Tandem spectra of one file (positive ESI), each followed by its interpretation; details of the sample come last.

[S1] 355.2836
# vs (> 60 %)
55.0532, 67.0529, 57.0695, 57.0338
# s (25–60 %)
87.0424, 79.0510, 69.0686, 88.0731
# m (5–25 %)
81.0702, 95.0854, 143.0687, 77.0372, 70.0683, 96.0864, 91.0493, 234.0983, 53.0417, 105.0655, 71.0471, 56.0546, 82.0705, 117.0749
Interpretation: The ion is C21H39O4+. (p = 1.00). Observed at 147 s.
Fragment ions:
55.0532 = C4H7+
57.0338 = C3H5O+
57.0695 = C4H9+
67.0529 = C5H7+
69.0686 = C5H9+
77.0372 = C6H5+
81.0702 = C6H9+
87.0424 = C4H7O2+
95.0854 = C7H11+
143.0687 = C7H11O3+

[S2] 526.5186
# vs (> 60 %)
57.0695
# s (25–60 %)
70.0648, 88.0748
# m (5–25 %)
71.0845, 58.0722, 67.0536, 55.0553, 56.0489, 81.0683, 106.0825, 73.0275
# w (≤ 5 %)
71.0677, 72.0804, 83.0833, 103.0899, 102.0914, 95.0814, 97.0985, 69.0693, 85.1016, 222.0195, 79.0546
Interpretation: The ion is C33H68NO3+. (p = 0.96). Observed at 160 s.
Fragment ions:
55.0553 = C4H7+
57.0695 = C4H9+
67.0536 = C5H7+
71.0845 = C5H11+
73.0275 = C3H5O2+
81.0683 = C6H9+

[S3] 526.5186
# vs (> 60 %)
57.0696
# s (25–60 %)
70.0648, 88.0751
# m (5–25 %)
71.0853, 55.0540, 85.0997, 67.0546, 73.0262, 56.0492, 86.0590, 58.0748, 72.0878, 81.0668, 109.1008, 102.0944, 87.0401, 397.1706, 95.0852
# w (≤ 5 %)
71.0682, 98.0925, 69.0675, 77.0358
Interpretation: The ion is C33H68NO3+. (p = 0.96). Observed at 164 s.
Fragment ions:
55.0540 = C4H7+
57.0696 = C4H9+
67.0546 = C5H7+
71.0853 = C5H11+
85.0997 = C6H13+
95.0852 = C7H11+
109.1008 = C8H13+

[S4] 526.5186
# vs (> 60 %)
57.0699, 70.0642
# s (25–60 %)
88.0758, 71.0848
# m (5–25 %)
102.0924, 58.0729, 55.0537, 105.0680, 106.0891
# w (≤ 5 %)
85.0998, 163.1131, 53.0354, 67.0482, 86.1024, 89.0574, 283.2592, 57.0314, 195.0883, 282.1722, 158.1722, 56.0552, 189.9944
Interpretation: The ion is C33H68NO3+. (p = 0.96). Observed at 165 s.
Fragment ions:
55.0537 = C4H7+
57.0699 = C4H9+
71.0848 = C5H11+
85.0998 = C6H13+
105.0680 = C8H9+

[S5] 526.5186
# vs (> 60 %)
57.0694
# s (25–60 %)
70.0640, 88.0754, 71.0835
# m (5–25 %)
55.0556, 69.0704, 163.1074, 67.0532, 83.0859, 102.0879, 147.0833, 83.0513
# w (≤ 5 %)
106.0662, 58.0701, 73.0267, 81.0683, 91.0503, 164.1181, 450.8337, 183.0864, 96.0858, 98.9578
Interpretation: The ion is C33H68NO3+. (p = 0.96). Observed at 165 s.
Fragment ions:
55.0556 = C4H7+
57.0694 = C4H9+
67.0532 = C5H7+
69.0704 = C5H9+
83.0859 = C6H11+

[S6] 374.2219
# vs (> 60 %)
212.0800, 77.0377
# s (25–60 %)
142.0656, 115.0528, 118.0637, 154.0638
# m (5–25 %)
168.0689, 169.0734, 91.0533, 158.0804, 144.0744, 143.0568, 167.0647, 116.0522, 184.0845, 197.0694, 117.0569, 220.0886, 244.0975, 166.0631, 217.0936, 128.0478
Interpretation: Likely formula C24H27N3O ([M+H]+, ion C24H28N3O+). (p = 0.91). Observed at 166 s.
Fragment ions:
77.0377 = C6H5+
91.0533 = C7H7+
115.0528 = C9H7+
118.0637 = C8H8N+
128.0478 = C9H6N+
142.0656 = C10H8N+
154.0638 = C11H8N+
166.0631 = C12H8N+
184.0845 = C11H10N3+
197.0694 = C12H9N2O+
212.0800 = C12H10N3O+

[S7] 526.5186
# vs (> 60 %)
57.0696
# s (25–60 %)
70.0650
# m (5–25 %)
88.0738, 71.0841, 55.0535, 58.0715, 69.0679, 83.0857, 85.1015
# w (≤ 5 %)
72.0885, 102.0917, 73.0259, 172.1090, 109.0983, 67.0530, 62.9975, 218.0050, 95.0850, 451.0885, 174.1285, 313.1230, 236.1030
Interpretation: The ion is C33H68NO3+. (p = 0.96). Observed at 168 s.
Fragment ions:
55.0535 = C4H7+
57.0696 = C4H9+
71.0841 = C5H11+
83.0857 = C6H11+
85.1015 = C6H13+

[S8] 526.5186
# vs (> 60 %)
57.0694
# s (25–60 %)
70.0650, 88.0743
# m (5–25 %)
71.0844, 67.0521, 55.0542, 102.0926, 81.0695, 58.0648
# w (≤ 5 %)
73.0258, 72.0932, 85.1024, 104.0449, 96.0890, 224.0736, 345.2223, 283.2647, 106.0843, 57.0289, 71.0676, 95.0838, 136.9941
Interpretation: The ion is C33H68NO3+. (p = 0.96). Observed at 169 s.
Fragment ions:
55.0542 = C4H7+
57.0694 = C4H9+
71.0844 = C5H11+
81.0695 = C6H9+
85.1024 = C6H13+

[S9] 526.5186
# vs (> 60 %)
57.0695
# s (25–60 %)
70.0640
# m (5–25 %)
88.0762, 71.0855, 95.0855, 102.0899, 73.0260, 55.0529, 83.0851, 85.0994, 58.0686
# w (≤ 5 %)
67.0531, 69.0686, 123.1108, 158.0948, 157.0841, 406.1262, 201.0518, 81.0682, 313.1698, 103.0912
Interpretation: The ion is C33H68NO3+. (p = 0.96). Observed at 170 s.
Fragment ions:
55.0529 = C4H7+
57.0695 = C4H9+
67.0531 = C5H7+
71.0855 = C5H11+
83.0851 = C6H11+
85.0994 = C6H13+
95.0855 = C7H11+

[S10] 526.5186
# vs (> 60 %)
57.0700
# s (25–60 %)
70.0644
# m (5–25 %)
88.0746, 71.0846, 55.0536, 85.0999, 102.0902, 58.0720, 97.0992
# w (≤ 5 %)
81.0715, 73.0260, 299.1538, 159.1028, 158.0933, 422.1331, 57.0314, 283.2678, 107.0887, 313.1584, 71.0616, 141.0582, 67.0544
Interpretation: The ion is C33H68NO3+. (p = 0.96). Observed at 170 s.
Fragment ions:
55.0536 = C4H7+
57.0700 = C4H9+
71.0846 = C5H11+
85.0999 = C6H13+
97.0992 = C7H13+

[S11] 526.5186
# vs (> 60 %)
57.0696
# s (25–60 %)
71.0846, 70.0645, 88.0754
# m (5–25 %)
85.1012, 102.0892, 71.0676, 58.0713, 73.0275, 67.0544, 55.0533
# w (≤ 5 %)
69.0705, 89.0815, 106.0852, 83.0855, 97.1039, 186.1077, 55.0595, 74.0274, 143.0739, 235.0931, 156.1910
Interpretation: The ion is C33H68NO3+. (p = 0.96). Observed at 171 s.
Fragment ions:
55.0533 = C4H7+
57.0696 = C4H9+
67.0544 = C5H7+
69.0705 = C5H9+
71.0846 = C5H11+
73.0275 = C3H5O2+
85.1012 = C6H13+

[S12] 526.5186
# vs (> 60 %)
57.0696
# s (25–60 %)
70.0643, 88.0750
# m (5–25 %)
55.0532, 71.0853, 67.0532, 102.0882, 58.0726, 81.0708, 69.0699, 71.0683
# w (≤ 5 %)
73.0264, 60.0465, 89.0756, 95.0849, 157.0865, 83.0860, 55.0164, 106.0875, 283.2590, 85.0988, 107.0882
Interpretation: The ion is C33H68NO3+. (p = 0.96). Observed at 172 s.
Fragment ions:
55.0532 = C4H7+
57.0696 = C4H9+
67.0532 = C5H7+
69.0699 = C5H9+
71.0853 = C5H11+
81.0708 = C6H9+

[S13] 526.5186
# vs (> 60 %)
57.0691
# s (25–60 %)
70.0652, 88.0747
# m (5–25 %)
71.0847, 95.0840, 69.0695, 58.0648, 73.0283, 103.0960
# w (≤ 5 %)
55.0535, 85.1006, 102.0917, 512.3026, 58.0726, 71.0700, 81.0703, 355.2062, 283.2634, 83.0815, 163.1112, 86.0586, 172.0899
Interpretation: The ion is C33H68NO3+. (p = 0.96). Observed at 174 s.
Fragment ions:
55.0535 = C4H7+
57.0691 = C4H9+
69.0695 = C5H9+
71.0847 = C5H11+
73.0283 = C3H5O2+
85.1006 = C6H13+
95.0840 = C7H11+

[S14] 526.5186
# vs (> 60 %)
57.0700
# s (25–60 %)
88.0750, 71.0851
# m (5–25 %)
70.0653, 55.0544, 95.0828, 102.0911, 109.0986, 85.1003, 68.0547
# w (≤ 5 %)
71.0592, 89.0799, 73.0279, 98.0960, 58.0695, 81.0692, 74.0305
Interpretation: The ion is C33H68NO3+. (p = 0.96). Observed at 175 s.
Fragment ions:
55.0544 = C4H7+
57.0700 = C4H9+
71.0851 = C5H11+
85.1003 = C6H13+

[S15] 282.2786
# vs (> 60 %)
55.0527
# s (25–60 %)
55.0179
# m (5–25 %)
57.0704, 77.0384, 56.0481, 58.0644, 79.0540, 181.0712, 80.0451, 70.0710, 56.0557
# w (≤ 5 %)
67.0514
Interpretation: The ion is C18H36NO+. May be an in-source fragment. (p = 1.00). Observed at 177 s.
Fragment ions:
55.0179 = C3H3O+
55.0527 = C4H7+
56.0481 = C3H6N+
57.0704 = C4H9+
58.0644 = C3H8N+
77.0384 = C6H5+
79.0540 = C6H7+

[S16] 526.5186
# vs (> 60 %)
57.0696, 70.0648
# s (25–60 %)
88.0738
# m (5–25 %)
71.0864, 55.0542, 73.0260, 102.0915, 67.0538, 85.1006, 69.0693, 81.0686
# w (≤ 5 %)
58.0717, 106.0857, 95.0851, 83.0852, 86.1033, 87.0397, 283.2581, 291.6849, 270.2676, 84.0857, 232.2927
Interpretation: The ion is C33H68NO3+. (p = 0.96). Observed at 177 s.
Fragment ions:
55.0542 = C4H7+
57.0696 = C4H9+
67.0538 = C5H7+
69.0693 = C5H9+
71.0864 = C5H11+
81.0686 = C6H9+
85.1006 = C6H13+

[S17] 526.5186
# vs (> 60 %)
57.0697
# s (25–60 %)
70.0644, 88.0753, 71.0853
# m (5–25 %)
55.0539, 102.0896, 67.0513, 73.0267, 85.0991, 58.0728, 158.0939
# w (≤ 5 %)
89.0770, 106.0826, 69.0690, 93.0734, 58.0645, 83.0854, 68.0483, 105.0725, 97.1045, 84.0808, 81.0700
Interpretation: The ion is C33H68NO3+. (p = 0.96). Observed at 178 s.
Fragment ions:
55.0539 = C4H7+
57.0697 = C4H9+
69.0690 = C5H9+
71.0853 = C5H11+
73.0267 = C3H5O2+

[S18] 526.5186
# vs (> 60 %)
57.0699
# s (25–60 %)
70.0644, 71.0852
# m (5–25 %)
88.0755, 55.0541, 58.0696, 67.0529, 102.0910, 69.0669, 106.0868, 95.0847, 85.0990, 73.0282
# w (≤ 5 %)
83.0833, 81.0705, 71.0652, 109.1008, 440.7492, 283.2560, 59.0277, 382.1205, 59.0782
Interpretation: The ion is C33H68NO3+. (p = 0.96). Observed at 179 s.
Fragment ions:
55.0541 = C4H7+
57.0699 = C4H9+
67.0529 = C5H7+
71.0852 = C5H11+
73.0282 = C3H5O2+
81.0705 = C6H9+
95.0847 = C7H11+

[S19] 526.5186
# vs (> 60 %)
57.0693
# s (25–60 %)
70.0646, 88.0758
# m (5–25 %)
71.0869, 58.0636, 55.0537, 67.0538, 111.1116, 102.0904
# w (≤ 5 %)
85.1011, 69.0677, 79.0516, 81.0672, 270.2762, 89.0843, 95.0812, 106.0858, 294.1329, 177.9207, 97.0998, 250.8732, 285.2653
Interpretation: The ion is C33H68NO3+. (p = 0.96). Observed at 179 s.
Fragment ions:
55.0537 = C4H7+
57.0693 = C4H9+
67.0538 = C5H7+
71.0869 = C5H11+
85.1011 = C6H13+

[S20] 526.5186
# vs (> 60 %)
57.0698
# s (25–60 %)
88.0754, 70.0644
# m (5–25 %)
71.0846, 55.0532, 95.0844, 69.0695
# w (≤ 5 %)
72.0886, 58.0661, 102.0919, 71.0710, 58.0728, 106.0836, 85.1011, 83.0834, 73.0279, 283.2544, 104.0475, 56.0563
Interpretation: The ion is C33H68NO3+. (p = 0.96). Observed at 181 s.
Fragment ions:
55.0532 = C4H7+
57.0698 = C4H9+
69.0695 = C5H9+
71.0846 = C5H11+
95.0844 = C7H11+

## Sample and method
Organism or sample type: Antarctic bacteria
Instrument: Agilent QTOF
Run details: medium: ES; treatment: lipopolysaccharide (LPS)
Data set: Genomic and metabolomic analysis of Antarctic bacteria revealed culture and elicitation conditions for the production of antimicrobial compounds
